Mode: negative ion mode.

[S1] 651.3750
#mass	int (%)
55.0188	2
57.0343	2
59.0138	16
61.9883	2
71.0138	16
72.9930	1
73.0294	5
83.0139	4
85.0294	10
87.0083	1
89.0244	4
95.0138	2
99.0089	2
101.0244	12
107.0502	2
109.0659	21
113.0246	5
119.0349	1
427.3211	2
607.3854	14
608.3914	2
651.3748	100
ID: Composition C35H55O11-; not identified further. Estimated probability 0.99. Collision energy 27.5.
Peaks: 651.3748 precursor | 607.3854 C34H55O9- loss of CO2 | 119.0349 C4H7O4- | 113.0246 C5H5O3- | 109.0659 C7H9O- | 107.0502 C7H7O- | 101.0244 C4H5O3- | 99.0089 C4H3O3- | 95.0138 C5H3O2- | 89.0244 C3H5O3- | 87.0083 C3H3O3- | 85.0294 C4H5O2- | 83.0139 C4H3O2- | 73.0294 C3H5O2- | 72.9930 C2HO3- | 71.0138 C3H3O2- | 59.0138 C2H3O2- | 57.0343 C3H5O- | 55.0188 C3H3O-

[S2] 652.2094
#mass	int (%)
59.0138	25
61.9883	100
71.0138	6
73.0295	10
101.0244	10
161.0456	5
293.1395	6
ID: Formula only (level 4): ion C26H38NO18-; adduct uncertain. Collision energy 27.5.
Peaks: 293.1395 C16H21O5- | 161.0456 C6H9O5- | 101.0244 C4H5O3- | 73.0295 C3H5O2- | 71.0138 C3H3O2- | 59.0138 C2H3O2-

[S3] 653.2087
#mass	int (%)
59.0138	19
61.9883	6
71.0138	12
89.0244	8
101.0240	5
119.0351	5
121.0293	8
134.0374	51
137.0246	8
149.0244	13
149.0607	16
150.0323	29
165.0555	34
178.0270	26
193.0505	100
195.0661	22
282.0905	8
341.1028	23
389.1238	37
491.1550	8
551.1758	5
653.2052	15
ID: Likely formula C30H38O16 ([M-H]-, ion C30H37O16-). Estimated probability 0.94. Collision energy 27.5.
Peaks: 653.2052 precursor | 341.1028 C19H17O6- | 195.0661 C10H11O4- | 193.0505 C10H9O4- | 178.0270 C9H6O4-• | 165.0555 C9H9O3- | 150.0323 C8H6O3-• | 149.0607 C9H9O2- | 149.0244 C8H5O3- | 137.0246 C7H5O3- | 134.0374 C8H6O2-• | 121.0293 C7H5O2- | 119.0351 C4H7O4- | 101.0240 C4H5O3- | 89.0244 C3H5O3- | 71.0138 C3H3O2- | 59.0138 C2H3O2-

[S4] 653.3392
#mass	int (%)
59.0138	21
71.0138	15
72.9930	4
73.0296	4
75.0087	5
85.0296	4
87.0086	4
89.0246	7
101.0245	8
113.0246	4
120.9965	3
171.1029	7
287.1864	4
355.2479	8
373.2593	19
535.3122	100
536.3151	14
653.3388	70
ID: Likely formula C30H54O15 ([M-H]-, ion C30H53O15-). Estimated probability 0.95. Collision energy 27.5.
Peaks: 653.3388 precursor | 535.3122 C26H47O11- | 373.2593 C20H37O6- | 171.1029 C9H15O3- | 113.0246 C5H5O3- | 101.0245 C4H5O3- | 89.0246 C3H5O3- | 85.0296 C4H5O2- | 75.0087 C2H3O3- | 71.0138 C3H3O2- | 59.0138 C2H3O2-

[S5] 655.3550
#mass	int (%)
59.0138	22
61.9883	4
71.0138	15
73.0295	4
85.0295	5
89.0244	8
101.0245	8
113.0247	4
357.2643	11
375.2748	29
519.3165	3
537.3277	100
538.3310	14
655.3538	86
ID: Likely formula C30H56O15 ([M-H]-, ion C30H55O15-). Estimated probability 0.96. Collision energy 27.5.
Peaks: 655.3538 precursor | 537.3277 C26H49O11- | 101.0245 C4H5O3- | 89.0244 C3H5O3- | 85.0295 C4H5O2- | 73.0295 C3H5O2- | 71.0138 C3H3O2- | 59.0138 C2H3O2-

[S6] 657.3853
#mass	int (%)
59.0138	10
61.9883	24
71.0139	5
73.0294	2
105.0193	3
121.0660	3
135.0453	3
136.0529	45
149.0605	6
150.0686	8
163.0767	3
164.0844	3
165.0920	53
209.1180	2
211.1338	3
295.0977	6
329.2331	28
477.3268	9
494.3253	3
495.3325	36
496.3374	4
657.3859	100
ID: Composition C34H57O12-; not identified further. Estimated probability 0.93. Collision energy 27.5.
Peaks: 657.3859 precursor | 495.3325 C28H47O7- | 329.2331 C18H33O5- | 295.0977 C18H15O4- | 211.1338 C12H19O3- | 209.1180 C12H17O3- | 165.0920 C10H13O2- | 163.0767 C10H11O2- | 150.0686 C9H10O2-• | 149.0605 C9H9O2- | 136.0529 C8H8O2-• | 135.0453 C8H7O2- | 121.0660 C8H9O- | 105.0193 C3H5O4- | 73.0294 C3H5O2- | 71.0139 C3H3O2- | 59.0138 C2H3O2-

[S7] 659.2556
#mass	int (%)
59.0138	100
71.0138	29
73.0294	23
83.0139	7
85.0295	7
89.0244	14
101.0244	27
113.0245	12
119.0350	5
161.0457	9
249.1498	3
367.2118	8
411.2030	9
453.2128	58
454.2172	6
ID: Likely formula C30H44O16 ([M-H]-, ion C30H43O16-). Class: Prenol lipids. Estimated probability 0.96. Collision energy 27.5.
Peaks: 453.2128 C23H33O9- | 411.2030 C21H31O8- | 161.0457 C6H9O5- | 119.0350 C4H7O4- | 113.0245 C5H5O3- | 101.0244 C4H5O3- | 89.0244 C3H5O3- | 85.0295 C4H5O2- | 83.0139 C4H3O2- | 73.0294 C3H5O2- | 71.0138 C3H3O2- | 59.0138 C2H3O2-

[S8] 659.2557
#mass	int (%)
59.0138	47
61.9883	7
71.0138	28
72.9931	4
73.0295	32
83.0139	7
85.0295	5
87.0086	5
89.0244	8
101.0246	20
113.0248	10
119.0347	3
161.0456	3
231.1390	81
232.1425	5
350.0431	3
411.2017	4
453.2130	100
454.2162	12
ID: Likely formula C30H44O16 ([M-H]-, ion C30H43O16-). Estimated probability 0.95. Collision energy 27.5.
Peaks: 453.2130 C23H33O9- | 231.1390 C15H19O2- | 113.0248 C5H5O3- | 101.0246 C4H5O3- | 89.0244 C3H5O3- | 87.0086 C3H3O3- | 85.0295 C4H5O2- | 83.0139 C4H3O2- | 73.0295 C3H5O2- | 72.9931 C2HO3- | 71.0138 C3H3O2- | 59.0138 C2H3O2-

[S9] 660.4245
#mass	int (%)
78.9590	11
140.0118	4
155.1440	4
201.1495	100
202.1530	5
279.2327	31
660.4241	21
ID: Likely formula C34H64NO9P ([M-H]-, ion C34H63NO9P-). Estimated probability 0.94. Collision energy 27.5.
Peaks: 660.4241 precursor | 279.2327 C18H31O2- | 201.1495 C11H21O3- | 78.9590 O3P-

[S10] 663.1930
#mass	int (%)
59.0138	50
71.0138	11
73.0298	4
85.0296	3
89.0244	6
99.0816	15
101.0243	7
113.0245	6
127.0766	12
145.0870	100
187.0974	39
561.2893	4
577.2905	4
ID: Level 4: C31H36O16 | [M-H]-. Collision energy 27.5.
Peaks: 187.0974 C9H15O4- | 145.0870 C7H13O3- | 127.0766 C7H11O2- | 113.0245 C5H5O3- | 101.0243 C4H5O3- | 99.0816 C6H11O- | 89.0244 C3H5O3- | 71.0138 C3H3O2- | 59.0138 C2H3O2-

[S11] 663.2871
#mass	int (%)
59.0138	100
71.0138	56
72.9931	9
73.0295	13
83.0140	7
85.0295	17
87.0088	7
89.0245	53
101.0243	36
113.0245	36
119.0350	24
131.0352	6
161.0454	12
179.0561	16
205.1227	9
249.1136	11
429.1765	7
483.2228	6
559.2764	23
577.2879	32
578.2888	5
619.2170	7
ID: Composition C30H47O16-; not identified further. Estimated probability 1.00. Collision energy 27.5.
Peaks: 577.2879 C27H45O13- loss of C3H2O3 | 559.2764 C27H43O12- | 429.1765 C20H29O10- | 249.1136 C14H17O4- | 179.0561 C6H11O6- | 161.0454 C6H9O5- | 131.0352 C5H7O4- | 119.0350 C4H7O4- | 113.0245 C5H5O3- | 101.0243 C4H5O3- | 89.0245 C3H5O3- | 87.0088 C3H3O3- | 85.0295 C4H5O2- | 83.0140 C4H3O2- | 73.0295 C3H5O2- | 72.9931 C2HO3- | 71.0138 C3H3O2- | 59.0138 C2H3O2-

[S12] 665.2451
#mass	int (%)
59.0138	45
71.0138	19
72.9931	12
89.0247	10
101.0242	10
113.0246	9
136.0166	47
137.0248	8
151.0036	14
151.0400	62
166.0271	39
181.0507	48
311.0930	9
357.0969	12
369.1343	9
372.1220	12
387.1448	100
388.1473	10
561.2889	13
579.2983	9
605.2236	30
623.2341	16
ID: Composition C32H41O15-; not identified further. Estimated probability 1.00. Collision energy 27.5.
Peaks: 623.2341 C30H39O14- loss of C2H2O | 605.2236 C30H37O13- loss of C2H4O2 | 387.1448 C21H23O7- | 372.1220 C20H20O7-• | 369.1343 C21H21O6- | 311.0930 C18H15O5- | 181.0507 C9H9O4- | 166.0271 C8H6O4-• | 151.0400 C8H7O3- | 137.0248 C7H5O3- | 136.0166 C7H4O3-• | 113.0246 C5H5O3- | 101.0242 C4H5O3- | 89.0247 C3H5O3- | 72.9931 C2HO3- | 71.0138 C3H3O2- | 59.0138 C2H3O2-

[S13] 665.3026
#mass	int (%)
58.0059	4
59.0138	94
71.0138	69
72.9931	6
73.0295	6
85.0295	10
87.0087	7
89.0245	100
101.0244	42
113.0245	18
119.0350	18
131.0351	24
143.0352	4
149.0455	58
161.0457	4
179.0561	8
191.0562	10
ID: Composition C30H49O16-; not identified further. Estimated probability 0.99. Collision energy 27.5.
Peaks: 191.0562 C7H11O6- | 179.0561 C6H11O6- | 149.0455 C5H9O5- | 131.0351 C5H7O4- | 119.0350 C4H7O4- | 113.0245 C5H5O3- | 101.0244 C4H5O3- | 89.0245 C3H5O3- | 87.0087 C3H3O3- | 85.0295 C4H5O2- | 73.0295 C3H5O2- | 72.9931 C2HO3- | 71.0138 C3H3O2- | 59.0138 C2H3O2-

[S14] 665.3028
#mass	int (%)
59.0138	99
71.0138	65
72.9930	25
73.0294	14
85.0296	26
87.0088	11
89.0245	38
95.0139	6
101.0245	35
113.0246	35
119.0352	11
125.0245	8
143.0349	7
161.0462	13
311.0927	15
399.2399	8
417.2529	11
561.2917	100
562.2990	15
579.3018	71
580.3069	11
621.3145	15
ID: Likely formula C30H50O16 ([M-H]-, ion C30H49O16-). Estimated probability 0.94. Collision energy 27.5.
Peaks: 621.3145 C29H49O14- loss of CO2 | 579.3018 C27H47O13- loss of C3H2O3 | 561.2917 C27H45O12- | 399.2399 C21H35O7- | 311.0927 C18H15O5- | 161.0462 C6H9O5- | 143.0349 C6H7O4- | 125.0245 C6H5O3- | 119.0352 C4H7O4- | 113.0246 C5H5O3- | 101.0245 C4H5O3- | 95.0139 C5H3O2- | 89.0245 C3H5O3- | 87.0088 C3H3O3- | 85.0296 C4H5O2- | 73.0294 C3H5O2- | 72.9930 C2HO3- | 71.0138 C3H3O2- | 59.0138 C2H3O2-

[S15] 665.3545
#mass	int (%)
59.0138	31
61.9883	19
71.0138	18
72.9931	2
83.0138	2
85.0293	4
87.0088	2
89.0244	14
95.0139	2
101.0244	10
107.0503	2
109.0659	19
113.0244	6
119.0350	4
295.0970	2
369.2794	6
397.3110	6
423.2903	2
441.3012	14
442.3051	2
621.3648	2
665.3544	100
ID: Composition C35H53O12-; not identified further. Estimated probability 0.98. Collision energy 27.5.
Peaks: 665.3544 precursor | 621.3648 C34H53O10- loss of CO2 | 441.3012 C28H41O4- | 423.2903 C28H39O3- | 397.3110 C27H41O2- | 119.0350 C4H7O4- | 113.0244 C5H5O3- | 109.0659 C7H9O- | 107.0503 C7H7O- | 101.0244 C4H5O3- | 95.0139 C5H3O2- | 89.0244 C3H5O3- | 87.0088 C3H3O3- | 85.0293 C4H5O2- | 83.0138 C4H3O2- | 72.9931 C2HO3- | 71.0138 C3H3O2- | 59.0138 C2H3O2-

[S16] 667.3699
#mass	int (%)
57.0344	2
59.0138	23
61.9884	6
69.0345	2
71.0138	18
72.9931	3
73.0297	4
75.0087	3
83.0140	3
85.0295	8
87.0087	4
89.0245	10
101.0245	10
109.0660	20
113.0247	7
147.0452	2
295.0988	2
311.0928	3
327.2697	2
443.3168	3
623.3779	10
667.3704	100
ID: Composition C35H55O12-; not identified further. Estimated probability 0.94. Collision energy 27.5.
Peaks: 667.3704 precursor | 443.3168 C28H43O4- | 327.2697 C23H35O- | 311.0928 C18H15O5- | 295.0988 C18H15O4- | 147.0452 C9H7O2- | 113.0247 C5H5O3- | 109.0660 C7H9O- | 101.0245 C4H5O3- | 89.0245 C3H5O3- | 87.0087 C3H3O3- | 85.0295 C4H5O2- | 83.0140 C4H3O2- | 75.0087 C2H3O3- | 73.0297 C3H5O2- | 72.9931 C2HO3- | 71.0138 C3H3O2- | 69.0345 C4H5O- | 59.0138 C2H3O2- | 57.0344 C3H5O-

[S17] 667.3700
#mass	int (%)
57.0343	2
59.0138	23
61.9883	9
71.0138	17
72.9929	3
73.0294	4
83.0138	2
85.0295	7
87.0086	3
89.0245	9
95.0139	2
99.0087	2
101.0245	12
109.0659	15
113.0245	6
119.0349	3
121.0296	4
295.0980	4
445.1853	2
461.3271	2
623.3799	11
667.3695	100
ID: Composition C35H55O12-; not identified further. Estimated probability 0.94. Collision energy 27.5.
Peaks: 667.3695 precursor | 623.3799 C34H55O10- loss of CO2 | 461.3271 C28H45O5- | 295.0980 C18H15O4- | 121.0296 C7H5O2- | 119.0349 C4H7O4- | 113.0245 C5H5O3- | 109.0659 C7H9O- | 101.0245 C4H5O3- | 99.0087 C4H3O3- | 95.0139 C5H3O2- | 89.0245 C3H5O3- | 87.0086 C3H3O3- | 85.0295 C4H5O2- | 83.0138 C4H3O2- | 73.0294 C3H5O2- | 72.9929 C2HO3- | 71.0138 C3H3O2- | 59.0138 C2H3O2- | 57.0343 C3H5O-

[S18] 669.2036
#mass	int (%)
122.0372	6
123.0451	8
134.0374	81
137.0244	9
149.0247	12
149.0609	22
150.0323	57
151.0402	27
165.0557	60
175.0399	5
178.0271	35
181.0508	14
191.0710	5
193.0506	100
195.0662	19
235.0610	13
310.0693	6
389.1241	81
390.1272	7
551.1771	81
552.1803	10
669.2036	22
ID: Likely formula C30H38O17 ([M-H]-, ion C30H37O17-). Estimated probability 0.85. Collision energy 27.5.
Peaks: 669.2036 precursor | 551.1771 C26H31O13- | 389.1241 C20H21O8- | 235.0610 C12H11O5- | 195.0662 C10H11O4- | 193.0506 C10H9O4- | 191.0710 C11H11O3- | 181.0508 C9H9O4- | 178.0271 C9H6O4-• | 175.0399 C10H7O3- | 165.0557 C9H9O3- | 151.0402 C8H7O3- | 150.0323 C8H6O3-• | 149.0609 C9H9O2- | 149.0247 C8H5O3- | 137.0244 C7H5O3- | 134.0374 C8H6O2-• | 123.0451 C7H7O2-

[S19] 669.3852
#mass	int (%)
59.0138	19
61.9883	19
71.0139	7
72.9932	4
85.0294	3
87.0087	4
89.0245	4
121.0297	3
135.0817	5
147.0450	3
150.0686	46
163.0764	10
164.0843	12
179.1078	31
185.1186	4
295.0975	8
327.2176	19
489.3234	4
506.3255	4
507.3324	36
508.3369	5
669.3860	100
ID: Composition C35H57O12-; not identified further. Estimated probability 0.98. Collision energy 27.5.
Peaks: 669.3860 precursor | 507.3324 C29H47O7- | 489.3234 C29H45O6- | 327.2176 C18H31O5- | 295.0975 C18H15O4- | 185.1186 C10H17O3- | 179.1078 C11H15O2- | 164.0843 C10H12O2-• | 163.0764 C10H11O2- | 150.0686 C9H10O2-• | 147.0450 C9H7O2- | 135.0817 C9H11O- | 121.0297 C7H5O2- | 89.0245 C3H5O3- | 87.0087 C3H3O3- | 85.0294 C4H5O2- | 72.9932 C2HO3- | 71.0139 C3H3O2- | 59.0138 C2H3O2-

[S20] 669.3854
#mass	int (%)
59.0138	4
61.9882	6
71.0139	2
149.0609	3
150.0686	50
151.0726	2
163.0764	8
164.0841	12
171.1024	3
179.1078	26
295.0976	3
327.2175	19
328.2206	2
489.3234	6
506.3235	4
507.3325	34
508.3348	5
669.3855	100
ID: Composition C35H57O12-; not identified further. Estimated probability 0.98. Collision energy 27.5.
Peaks: 669.3855 precursor | 507.3325 C29H47O7- | 489.3234 C29H45O6- | 327.2175 C18H31O5- | 295.0976 C18H15O4- | 179.1078 C11H15O2- | 171.1024 C9H15O3- | 164.0841 C10H12O2-• | 163.0764 C10H11O2- | 150.0686 C9H10O2-• | 149.0609 C9H9O2- | 59.0138 C2H3O2-

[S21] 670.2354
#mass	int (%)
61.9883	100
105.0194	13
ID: The ion is best explained as C30H40NO16-. Collision energy 27.5.
Peaks: 105.0194 C3H5O4-

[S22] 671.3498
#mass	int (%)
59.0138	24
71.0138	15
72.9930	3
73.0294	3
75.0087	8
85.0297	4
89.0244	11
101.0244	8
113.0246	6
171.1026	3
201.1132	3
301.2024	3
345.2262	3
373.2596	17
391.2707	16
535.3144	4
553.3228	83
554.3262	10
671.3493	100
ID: Tentative composition C30H55O16-. Estimated probability 0.61. Collision energy 27.5.
Peaks: 671.3493 precursor | 553.3228 C26H49O12- | 535.3144 C26H47O11- | 391.2707 C20H39O7- | 373.2596 C20H37O6- | 113.0246 C5H5O3- | 101.0244 C4H5O3- | 89.0244 C3H5O3- | 85.0297 C4H5O2- | 75.0087 C2H3O3- | 71.0138 C3H3O2- | 59.0138 C2H3O2-

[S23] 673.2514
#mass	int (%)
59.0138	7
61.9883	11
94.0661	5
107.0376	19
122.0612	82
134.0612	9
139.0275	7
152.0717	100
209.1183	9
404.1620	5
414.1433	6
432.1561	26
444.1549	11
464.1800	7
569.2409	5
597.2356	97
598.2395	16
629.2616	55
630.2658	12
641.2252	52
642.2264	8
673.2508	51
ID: Composition C35H37N4O10-; not identified further. Estimated probability 0.99. Collision energy 27.5.
Peaks: 673.2508 precursor | 641.2252 C34H33N4O9- loss of CH4O | 629.2616 C34H37N4O8- loss of CO2 | 597.2356 C33H33N4O7- loss of C2H4O3 | 432.1561 C21H24N2O8-• | 404.1620 C23H22N3O4- | 209.1183 C12H17O3- | 152.0717 C8H10NO2- | 139.0275 C4H3N4O2- | 134.0612 C8H8NO- | 122.0612 C7H8NO- | 94.0661 C6H8N- | 59.0138 C2H3O2-

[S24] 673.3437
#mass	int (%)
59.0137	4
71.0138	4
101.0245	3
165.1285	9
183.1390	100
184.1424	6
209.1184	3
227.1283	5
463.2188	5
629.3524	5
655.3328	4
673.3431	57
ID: Likely formula C33H54O14 ([M-H]-, ion C33H53O14-). Estimated probability 0.97. Collision energy 27.5.
Peaks: 673.3431 precursor | 463.2188 C21H35O11- | 183.1390 C11H19O2- | 165.1285 C11H17O- | 71.0138 C3H3O2- | 59.0137 C2H3O2-

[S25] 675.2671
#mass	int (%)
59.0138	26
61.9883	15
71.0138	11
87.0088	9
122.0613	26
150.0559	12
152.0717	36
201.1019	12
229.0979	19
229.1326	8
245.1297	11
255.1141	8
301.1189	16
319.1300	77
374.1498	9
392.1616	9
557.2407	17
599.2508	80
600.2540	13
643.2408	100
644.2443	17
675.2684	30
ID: Composition C35H39N4O10-; not identified further. Estimated probability 0.98. Collision energy 27.5.
Peaks: 675.2684 precursor | 643.2408 C34H35N4O9- loss of CH4O | 392.1616 C22H22N3O4- | 319.1300 C16H19N2O5- | 255.1141 C15H15N2O2- | 245.1297 C14H17N2O2- | 152.0717 C8H10NO2- | 150.0559 C8H8NO2- | 122.0613 C7H8NO- | 87.0088 C3H3O3- | 71.0138 C3H3O2- | 59.0138 C2H3O2-

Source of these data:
Organism listed for the study: Euonymus alatus
MS platform: Q Exactive
Study: Reference metabolome of Euonymus alatus, several tissues, redundant spectra removed
